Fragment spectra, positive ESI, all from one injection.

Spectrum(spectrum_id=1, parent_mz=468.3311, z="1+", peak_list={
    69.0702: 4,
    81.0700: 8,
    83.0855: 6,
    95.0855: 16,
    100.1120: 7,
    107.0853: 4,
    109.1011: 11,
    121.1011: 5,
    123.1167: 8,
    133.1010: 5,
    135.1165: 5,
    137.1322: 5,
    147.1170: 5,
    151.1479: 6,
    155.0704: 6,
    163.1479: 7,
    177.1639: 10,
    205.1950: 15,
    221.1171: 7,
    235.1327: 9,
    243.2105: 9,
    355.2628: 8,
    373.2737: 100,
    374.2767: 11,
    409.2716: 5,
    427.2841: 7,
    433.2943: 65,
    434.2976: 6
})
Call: Likely formula C26H42O6 ([M+NH4]+, ion C26H46NO6+). Observed at 4.7 min.

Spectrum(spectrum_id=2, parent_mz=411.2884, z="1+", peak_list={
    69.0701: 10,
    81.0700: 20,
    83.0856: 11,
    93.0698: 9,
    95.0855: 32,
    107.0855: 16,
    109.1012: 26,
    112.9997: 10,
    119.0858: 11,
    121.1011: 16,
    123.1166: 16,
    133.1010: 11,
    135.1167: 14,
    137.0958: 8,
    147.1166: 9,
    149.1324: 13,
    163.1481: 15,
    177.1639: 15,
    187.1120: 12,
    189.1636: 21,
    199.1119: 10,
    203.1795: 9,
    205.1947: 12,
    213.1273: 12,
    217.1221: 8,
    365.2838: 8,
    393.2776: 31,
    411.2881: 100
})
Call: Composition C27H39O3+; not identified further. Observed at 4.7 min.

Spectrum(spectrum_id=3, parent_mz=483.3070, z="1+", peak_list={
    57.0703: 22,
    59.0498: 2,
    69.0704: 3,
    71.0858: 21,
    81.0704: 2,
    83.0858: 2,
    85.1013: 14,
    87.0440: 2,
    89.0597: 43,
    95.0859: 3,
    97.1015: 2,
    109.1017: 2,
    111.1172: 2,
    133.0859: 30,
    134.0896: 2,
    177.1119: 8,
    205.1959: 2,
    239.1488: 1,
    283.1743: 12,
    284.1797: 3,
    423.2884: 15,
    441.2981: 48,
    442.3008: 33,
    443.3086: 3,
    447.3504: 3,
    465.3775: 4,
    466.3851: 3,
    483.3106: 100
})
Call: Composition C28H44NaO5+; not identified further. This ion alone may not settle the call. Observed at 4.9 min.

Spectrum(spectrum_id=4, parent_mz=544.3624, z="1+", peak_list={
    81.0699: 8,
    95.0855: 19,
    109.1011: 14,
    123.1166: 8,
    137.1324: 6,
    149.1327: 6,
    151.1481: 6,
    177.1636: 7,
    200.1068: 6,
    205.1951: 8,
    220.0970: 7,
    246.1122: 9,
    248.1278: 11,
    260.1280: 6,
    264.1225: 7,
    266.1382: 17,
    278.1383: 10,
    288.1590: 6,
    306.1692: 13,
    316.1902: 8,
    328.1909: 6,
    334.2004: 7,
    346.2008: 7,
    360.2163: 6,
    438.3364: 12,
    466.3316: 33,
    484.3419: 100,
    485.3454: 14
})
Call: Likely formula C32H49NO6 ([M+H]+, ion C32H50NO6+). Observed at 4.7 min.

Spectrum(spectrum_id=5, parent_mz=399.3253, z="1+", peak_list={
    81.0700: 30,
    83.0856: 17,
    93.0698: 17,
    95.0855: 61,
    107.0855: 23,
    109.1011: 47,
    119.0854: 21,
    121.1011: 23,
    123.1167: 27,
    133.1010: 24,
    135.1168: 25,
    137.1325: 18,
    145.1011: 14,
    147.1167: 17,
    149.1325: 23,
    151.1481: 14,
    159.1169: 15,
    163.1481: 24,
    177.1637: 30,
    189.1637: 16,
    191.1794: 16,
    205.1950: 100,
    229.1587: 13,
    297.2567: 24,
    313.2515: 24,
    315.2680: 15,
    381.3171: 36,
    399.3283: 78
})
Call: Not annotated. Observed at 4.9 min.

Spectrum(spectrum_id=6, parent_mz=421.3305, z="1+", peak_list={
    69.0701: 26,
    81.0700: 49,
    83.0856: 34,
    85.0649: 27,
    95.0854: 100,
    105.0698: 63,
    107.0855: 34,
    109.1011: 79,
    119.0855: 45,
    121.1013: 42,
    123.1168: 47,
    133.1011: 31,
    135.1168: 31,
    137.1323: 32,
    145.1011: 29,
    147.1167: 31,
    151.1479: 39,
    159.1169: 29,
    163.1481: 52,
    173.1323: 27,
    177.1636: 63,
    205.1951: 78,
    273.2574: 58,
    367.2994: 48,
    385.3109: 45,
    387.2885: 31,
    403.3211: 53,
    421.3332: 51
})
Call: Composition C26H45O4+; not identified further. Observed at 4.7 min.
Structure candidates for C26H44O4 [M+H]+, most likely first: 0.13 Obeticholic acid, CCC1C(O)C2C3CCC(C(C)CCC(=O)O)C3(C)CCC2C2(C)CCC(O)CC12 | 0.05 CC(CCCC(C)(C)O)C1CCC2C(=CC=C3CC(O)C(O)C(O)C3)CCCC21C | 0.82 not listed

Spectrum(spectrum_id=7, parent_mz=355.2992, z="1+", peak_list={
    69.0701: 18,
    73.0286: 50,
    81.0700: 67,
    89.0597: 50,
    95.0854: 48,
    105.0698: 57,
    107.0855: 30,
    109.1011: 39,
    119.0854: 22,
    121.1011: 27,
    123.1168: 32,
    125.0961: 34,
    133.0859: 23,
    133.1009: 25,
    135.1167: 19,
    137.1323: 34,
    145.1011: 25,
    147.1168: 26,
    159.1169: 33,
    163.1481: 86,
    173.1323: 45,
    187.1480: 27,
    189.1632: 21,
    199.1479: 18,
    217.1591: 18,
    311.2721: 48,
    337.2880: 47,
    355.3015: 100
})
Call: Composition C25H39O+; not identified further. Observed at 4.8 min.

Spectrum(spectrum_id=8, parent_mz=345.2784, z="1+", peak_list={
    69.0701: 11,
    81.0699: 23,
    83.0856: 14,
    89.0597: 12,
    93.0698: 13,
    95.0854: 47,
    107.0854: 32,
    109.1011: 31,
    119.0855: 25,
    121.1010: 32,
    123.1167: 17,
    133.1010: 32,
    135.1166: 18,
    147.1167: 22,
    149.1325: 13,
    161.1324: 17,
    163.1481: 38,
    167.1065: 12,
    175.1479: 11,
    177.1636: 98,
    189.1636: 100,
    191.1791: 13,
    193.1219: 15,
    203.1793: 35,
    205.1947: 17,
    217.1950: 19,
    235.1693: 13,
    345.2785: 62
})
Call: Composition C23H37O2+; not identified further. Observed at 4.8 min.

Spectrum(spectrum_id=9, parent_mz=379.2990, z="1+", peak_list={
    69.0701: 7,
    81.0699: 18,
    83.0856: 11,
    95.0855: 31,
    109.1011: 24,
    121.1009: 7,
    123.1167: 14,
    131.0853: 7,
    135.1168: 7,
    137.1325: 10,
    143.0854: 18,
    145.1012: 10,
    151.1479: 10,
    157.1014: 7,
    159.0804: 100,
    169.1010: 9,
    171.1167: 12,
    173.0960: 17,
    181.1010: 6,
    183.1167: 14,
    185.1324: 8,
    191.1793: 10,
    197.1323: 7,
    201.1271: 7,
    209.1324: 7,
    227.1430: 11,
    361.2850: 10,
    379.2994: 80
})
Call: Tentative composition C27H39O+. Observed at 4.7 min.

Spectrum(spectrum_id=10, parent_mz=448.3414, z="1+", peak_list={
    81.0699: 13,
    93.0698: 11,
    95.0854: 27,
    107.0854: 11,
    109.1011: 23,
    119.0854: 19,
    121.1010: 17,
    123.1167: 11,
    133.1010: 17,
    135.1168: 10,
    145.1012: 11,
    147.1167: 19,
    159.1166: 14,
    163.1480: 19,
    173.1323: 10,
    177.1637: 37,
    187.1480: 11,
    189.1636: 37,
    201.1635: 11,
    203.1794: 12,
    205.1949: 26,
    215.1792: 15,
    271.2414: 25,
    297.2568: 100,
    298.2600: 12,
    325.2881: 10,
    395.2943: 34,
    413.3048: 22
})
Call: Composition C27H46NO4+; not identified further. Observed at 4.7 min.

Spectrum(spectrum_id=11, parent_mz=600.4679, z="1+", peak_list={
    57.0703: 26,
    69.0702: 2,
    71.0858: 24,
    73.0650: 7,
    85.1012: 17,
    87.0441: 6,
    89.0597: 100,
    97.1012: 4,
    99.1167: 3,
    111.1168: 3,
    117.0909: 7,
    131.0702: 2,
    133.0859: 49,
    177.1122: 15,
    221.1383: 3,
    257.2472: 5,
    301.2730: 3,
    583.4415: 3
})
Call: [M+NH4]+ of Polidocanol (C30H62O10); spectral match. CCCCCCCCCCCCOCCOCCOCCOCCOCCOCCOCCOCCOCCO Chain isomers are possible. Observed at 4.9 min.

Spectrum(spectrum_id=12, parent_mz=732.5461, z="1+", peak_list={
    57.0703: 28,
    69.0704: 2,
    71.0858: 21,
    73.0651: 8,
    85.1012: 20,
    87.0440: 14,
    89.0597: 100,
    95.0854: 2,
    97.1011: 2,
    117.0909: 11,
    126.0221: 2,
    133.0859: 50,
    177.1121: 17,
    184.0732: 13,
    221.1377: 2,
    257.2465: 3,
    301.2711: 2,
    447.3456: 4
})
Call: Likely formula C36H74O13 ([M+NH4]+, ion C36H78NO13+). Observed at 4.9 min.
Structure candidates for C36H74O13 [M+NH4]+, most likely first: 0.46 CCCCCCCCCCCCOCCOCCOCCOCCOCCOCCOCCOCCOCCOCCOCCOCCO | 0.54 not listed

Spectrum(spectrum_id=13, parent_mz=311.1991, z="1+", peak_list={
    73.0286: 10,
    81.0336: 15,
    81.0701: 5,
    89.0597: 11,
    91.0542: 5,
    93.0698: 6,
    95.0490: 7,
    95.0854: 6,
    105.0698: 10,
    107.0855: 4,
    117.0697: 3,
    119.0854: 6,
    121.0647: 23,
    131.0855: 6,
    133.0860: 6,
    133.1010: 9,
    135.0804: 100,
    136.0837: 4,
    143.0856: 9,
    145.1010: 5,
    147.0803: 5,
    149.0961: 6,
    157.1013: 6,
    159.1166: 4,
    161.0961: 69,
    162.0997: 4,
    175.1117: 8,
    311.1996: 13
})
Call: Composition C21H27O2+; not identified further. Observed at 4.7 min.

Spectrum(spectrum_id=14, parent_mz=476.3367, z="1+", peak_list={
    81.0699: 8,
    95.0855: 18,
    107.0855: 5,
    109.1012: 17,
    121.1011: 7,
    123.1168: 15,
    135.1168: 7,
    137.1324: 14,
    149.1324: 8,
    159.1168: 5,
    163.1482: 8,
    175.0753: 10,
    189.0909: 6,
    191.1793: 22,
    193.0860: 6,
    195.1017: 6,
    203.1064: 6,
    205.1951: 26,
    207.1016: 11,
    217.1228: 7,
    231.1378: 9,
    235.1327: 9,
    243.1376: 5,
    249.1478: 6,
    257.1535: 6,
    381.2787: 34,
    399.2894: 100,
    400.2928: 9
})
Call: Likely formula C28H42O5 ([M+NH4]+, ion C28H46NO5+). Likely class: Prenol lipids. Observed at 4.9 min.

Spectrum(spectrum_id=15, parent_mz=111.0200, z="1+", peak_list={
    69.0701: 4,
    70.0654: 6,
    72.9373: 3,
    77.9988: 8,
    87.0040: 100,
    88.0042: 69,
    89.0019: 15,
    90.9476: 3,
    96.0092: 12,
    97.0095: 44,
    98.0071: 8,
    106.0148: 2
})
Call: No confident match or formula. Observed at 4.8 min.

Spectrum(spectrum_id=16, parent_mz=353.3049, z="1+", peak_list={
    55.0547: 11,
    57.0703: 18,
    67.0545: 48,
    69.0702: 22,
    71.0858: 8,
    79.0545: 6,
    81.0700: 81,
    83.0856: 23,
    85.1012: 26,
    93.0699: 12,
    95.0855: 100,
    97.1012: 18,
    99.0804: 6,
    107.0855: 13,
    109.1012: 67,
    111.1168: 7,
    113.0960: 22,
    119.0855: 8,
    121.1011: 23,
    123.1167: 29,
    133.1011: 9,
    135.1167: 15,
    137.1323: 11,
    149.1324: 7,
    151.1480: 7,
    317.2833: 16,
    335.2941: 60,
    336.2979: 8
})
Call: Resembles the [M+H]+ spectrum of FA 18:1 (m/z 283.2632); the precursor differs by +C4H6O. (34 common, 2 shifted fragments) Formula C22H40O3, [M+H]+. Treat the relationship as a lead only. Observed at 4.9 min.

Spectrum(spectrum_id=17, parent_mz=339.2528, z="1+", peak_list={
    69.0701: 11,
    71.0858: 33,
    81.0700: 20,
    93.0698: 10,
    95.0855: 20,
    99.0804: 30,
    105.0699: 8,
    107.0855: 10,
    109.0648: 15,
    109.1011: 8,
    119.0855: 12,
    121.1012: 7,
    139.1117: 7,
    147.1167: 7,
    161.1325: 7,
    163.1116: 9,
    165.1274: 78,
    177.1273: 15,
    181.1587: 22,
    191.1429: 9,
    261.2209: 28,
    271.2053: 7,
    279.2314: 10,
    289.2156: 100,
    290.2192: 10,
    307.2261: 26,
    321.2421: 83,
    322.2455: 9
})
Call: Likely formula C20H34O4 ([M+H]+, ion C20H35O4+). Observed at 4.9 min.

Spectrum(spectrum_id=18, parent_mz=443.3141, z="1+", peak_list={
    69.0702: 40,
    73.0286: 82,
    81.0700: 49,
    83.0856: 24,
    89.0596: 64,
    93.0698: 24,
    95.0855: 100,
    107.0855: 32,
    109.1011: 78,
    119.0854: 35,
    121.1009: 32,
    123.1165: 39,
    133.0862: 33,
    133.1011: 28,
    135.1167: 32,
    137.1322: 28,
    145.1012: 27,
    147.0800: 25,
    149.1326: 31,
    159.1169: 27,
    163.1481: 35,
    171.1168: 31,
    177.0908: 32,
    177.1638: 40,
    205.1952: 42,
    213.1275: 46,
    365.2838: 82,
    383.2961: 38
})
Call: Composition C28H43O4+; not identified further. Observed at 4.8 min.

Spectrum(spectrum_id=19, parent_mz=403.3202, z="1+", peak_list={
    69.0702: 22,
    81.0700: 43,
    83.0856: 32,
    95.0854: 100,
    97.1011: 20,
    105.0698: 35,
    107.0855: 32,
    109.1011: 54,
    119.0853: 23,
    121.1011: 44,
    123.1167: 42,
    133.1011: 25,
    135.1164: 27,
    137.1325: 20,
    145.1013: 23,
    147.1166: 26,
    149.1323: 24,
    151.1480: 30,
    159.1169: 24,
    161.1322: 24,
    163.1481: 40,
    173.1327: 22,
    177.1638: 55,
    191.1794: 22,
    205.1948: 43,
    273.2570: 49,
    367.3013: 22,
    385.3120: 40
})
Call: Composition C26H43O3+; not identified further. Observed at 4.7 min.

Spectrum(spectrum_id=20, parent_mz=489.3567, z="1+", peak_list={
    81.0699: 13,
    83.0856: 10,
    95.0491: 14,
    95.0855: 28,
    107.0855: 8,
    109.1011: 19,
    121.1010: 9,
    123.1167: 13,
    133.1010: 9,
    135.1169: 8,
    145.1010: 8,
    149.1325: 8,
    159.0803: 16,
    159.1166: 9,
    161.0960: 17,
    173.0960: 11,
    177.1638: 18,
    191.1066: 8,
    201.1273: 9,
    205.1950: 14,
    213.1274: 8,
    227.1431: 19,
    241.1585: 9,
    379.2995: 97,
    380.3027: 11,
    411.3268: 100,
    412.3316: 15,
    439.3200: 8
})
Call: Composition C30H49O5+; not identified further. Observed at 4.8 min.

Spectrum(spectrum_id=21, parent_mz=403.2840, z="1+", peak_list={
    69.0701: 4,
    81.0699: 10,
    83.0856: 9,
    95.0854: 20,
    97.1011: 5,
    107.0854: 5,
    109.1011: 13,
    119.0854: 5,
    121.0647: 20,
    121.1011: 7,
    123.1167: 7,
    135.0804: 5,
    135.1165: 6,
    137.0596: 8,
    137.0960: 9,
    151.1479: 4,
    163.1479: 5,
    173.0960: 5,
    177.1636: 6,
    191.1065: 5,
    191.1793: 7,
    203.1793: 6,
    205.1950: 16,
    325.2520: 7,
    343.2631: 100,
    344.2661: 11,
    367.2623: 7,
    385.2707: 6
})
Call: Composition C25H39O4+; not identified further. Observed at 4.8 min.

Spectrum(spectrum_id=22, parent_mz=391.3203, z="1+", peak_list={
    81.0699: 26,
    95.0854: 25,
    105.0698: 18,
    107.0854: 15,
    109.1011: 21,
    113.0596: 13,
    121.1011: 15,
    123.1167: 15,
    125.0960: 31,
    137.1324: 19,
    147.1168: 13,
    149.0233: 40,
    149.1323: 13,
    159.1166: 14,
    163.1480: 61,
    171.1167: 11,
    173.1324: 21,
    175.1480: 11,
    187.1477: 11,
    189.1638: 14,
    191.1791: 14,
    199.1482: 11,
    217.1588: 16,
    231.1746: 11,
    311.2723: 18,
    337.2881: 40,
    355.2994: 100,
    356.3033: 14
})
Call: Likely formula C25H42O3 ([M+H]+, ion C25H43O3+). Observed at 4.8 min.

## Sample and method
Source given for the study: environmental samples
Mass spectrometer: Q Exactive
Preparation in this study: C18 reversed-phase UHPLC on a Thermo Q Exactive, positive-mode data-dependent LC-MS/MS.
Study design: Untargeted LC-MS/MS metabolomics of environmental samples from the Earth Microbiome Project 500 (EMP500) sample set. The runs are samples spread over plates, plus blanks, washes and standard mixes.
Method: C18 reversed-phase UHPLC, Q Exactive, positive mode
Study: EMP 500 Metabolomics
